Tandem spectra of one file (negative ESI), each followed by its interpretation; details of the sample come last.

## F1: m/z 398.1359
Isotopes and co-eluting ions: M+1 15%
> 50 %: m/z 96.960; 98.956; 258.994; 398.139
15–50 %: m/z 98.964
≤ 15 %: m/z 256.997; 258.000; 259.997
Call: No confident match or formula. Retention 4.6 min. Energy setting: 30.

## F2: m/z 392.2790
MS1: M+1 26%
> 50 %: m/z 116.071 [C5H10NO2-]; 392.279 [C23H38NO4- (precursor)]
≤ 15 %: m/z 114.092 [C6H12NO-]; 117.075; 374.269 [C23H36NO3- (H2O lost)]
Call: Likely formula C23H39NO4 ([M-H]-, ion C23H38NO4-). Retention 4.6 min. Energy setting: 30.

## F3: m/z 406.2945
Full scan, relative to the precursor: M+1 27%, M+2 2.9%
> 50 %: m/z 130.087 [C6H12NO2-]; 406.295 [C24H40NO4- (precursor)]
≤ 15 %: m/z 89.024 [C3H5O3-]; 128.108 [C7H14NO-]; 131.091; 348.253; 388.285 [C24H38NO3- (H2O lost)]
Call: Likely formula C24H41NO4 ([M-H]-, ion C24H40NO4-). Retention 4.6 min. Energy setting: 30.

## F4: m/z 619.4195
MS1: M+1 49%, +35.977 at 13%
> 50 %: m/z 619.419 [C36H59O8- (precursor)]
15–50 %: m/z 251.165 [C15H23O3-]; 291.195 [C18H27O3-]; 309.206 [C18H29O4-]; 327.217 [C18H31O5-]
≤ 15 %: m/z 85.029 [C4H5O2-]; 171.102 [C9H15O3-]; 183.138 [C11H19O2-]; 197.118 [C11H17O3-]; 209.154 [C13H21O2-]; 211.133 [C12H19O3-]; 223.170 [C14H23O2-]; 233.153 [C15H21O2-]; 275.201 [C18H27O2-]; 293.212 [C18H29O3-]; 325.201 [C18H29O5-]; 343.211 [C18H31O6-]; 601.412
Call: The ion is C36H59O8-. Retention 4.6 min. Energy setting: 30.

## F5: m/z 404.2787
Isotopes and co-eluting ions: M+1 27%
> 50 %: m/z 130.087 [C6H12NO2-]; 404.280 [C24H38NO4- (precursor)]
≤ 15 %: m/z 71.050 [C4H7O-]; 89.024; 131.090; 387.252
Call: Tentative composition C24H38NO4-. Retention 4.6 min. Energy setting: 30.

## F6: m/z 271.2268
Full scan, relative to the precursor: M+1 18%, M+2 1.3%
> 50 %: m/z 271.227 [C16H31O3- (precursor)]
≤ 15 %: m/z 127.112 [C8H15O- (C8H16O2 lost)]; 225.222 [C15H29O- (CH2O2 lost)]; 226.224; 253.217 [C16H29O2- (H2O lost)]; 269.211
Call: The ion is C16H31O3-. Retention 4.6 min. Energy setting: 30.

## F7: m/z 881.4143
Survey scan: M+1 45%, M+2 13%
> 50 %: m/z 439.320 [C29H43O3-]; 837.424 [C43H65O16- (CO2 lost)]
15–50 %: m/z 101.024 [C4H5O3-]; 113.024 [C5H5O3-]; 143.034 [C6H7O4-]; 149.045 [C5H9O5-]; 838.428
≤ 15 %: m/z 93.050; 125.024; 131.034 [C5H7O4-]; 191.055 [C7H11O6-]; 233.066 [C9H13O7-]; 440.323
Call: Level 3: related to the [M-H]- ion of a known compound, CC1(C)CCC2(C(=O)O)CCC3(C)C(=CCC4C5(C)CC(O)C(O)C(C)(C(=O)OC6OC(COC(=O)CC(=O)O)C(O)C(O)C6O)C5CCC43C)C2C1, with +C5H8O4 (+132.0423 Da). That gives C44H66O18 ([M-H]-). Most simply a pentose added, position undetermined. The scaffold is a hypothesis. Retention 4.6 min. Energy setting: 30.

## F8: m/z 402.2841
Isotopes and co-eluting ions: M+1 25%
> 50 %: m/z 372.274 [C20H38NO5- (CH2O lost)]; 402.285 [C21H40NO6- (precursor)]
≤ 15 %: m/z 59.014 [C2H3O2-]; 68.050 [C4H6N-]; 73.029 [C3H5O2-]; 74.024 [C2H4NO2-]; 86.061 [C4H8NO-]; 100.040 [C4H6NO2-]; 118.051 [C4H8NO3-]; 130.051 [C5H8NO3-]; 164.071 [C9H10NO2-]; 223.206 [C15H27O- (C6H13NO5 lost)]; 253.216 [C16H29O2- (C5H11NO4 lost)]; 313.220; 331.230; 336.251; 354.264 [C20H36NO4- (CH4O2 lost)]; 373.278
Call: Likely formula C21H41NO6 ([M-H]-, ion C21H40NO6-). Retention 4.6 min. Energy setting: 30.

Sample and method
Sample origin: Medicago sativa (alfalfa silage)
Acquired on: Thermo Orbitrap Exploris 120
Treatment: no inoculation (water spray control)
Material: alfalfa silage
Method: negative mode
Run details: factor: No inoculation; chromatography: Reversed phase; Phenomenex Kinetex HILIC (50 x 2.1 mm, 2.6 μm)
Data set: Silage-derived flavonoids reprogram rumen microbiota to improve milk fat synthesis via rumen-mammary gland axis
